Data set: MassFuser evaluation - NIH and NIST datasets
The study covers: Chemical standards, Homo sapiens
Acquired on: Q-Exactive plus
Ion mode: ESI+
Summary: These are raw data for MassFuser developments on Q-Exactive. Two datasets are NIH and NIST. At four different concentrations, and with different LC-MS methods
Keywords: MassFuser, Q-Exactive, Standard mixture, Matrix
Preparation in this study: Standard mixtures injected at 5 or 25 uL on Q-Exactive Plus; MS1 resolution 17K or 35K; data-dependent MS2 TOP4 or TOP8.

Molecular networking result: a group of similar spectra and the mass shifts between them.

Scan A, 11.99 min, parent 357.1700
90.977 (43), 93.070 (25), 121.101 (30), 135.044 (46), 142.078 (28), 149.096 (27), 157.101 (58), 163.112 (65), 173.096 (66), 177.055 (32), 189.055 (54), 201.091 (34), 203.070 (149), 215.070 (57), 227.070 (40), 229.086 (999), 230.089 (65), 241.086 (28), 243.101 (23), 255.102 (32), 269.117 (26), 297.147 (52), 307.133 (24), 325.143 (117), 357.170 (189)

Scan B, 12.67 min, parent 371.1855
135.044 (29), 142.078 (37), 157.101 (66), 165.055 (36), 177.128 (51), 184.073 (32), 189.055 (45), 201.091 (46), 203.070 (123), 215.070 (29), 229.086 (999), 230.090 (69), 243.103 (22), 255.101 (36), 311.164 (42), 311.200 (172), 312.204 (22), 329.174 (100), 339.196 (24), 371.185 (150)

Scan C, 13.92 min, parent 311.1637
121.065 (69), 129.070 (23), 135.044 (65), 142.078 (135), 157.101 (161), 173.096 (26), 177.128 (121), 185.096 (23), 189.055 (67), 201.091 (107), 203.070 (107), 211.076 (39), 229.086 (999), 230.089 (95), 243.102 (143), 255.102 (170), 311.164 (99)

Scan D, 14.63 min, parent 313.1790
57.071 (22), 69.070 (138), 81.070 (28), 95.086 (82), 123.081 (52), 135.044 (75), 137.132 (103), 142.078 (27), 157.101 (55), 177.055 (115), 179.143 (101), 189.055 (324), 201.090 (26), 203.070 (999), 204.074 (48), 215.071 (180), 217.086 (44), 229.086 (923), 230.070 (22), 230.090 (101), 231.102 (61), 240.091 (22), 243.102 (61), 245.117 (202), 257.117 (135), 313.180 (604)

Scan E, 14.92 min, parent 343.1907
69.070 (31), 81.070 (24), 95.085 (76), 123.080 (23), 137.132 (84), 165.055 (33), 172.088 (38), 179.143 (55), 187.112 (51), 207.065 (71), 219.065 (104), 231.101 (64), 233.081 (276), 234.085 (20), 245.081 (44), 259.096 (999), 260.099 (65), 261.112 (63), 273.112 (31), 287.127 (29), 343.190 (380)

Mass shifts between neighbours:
B = C +C2H4O2 (60.022)
D = C +H2 (2.015)
B = A +CH2 (14.016)
E = D +CH2O (30.012)

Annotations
C: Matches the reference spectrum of 4-ethenyl-4,10-dimethyl-2-(2-methylprop-1-enyl)-2,3-dihydropyrano[3,2-c]chromen-5-one. Formula C20H22O3, ion [M+H]+, structure O1c2c(c(=O)oc3cccc(C)c23)C(C)(C=C)CC1C=C(C)C.
B: The ion is C22H27O5+.
D: Ion C20H25O3+, likely [M+H]+ of C20H24O3; structure open.
A: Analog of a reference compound (C=CC(C)(CC1CC(C)C(=O)O1)c1c(O)c2c(C)cccc2oc1=O); mass difference +14.0157, +CH2. (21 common, 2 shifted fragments) That gives C21H24O5 ([M+H]+). The scaffold is a hypothesis.
E: Ion C21H27O4+, likely [M+H]+ of C21H26O4; structure open.
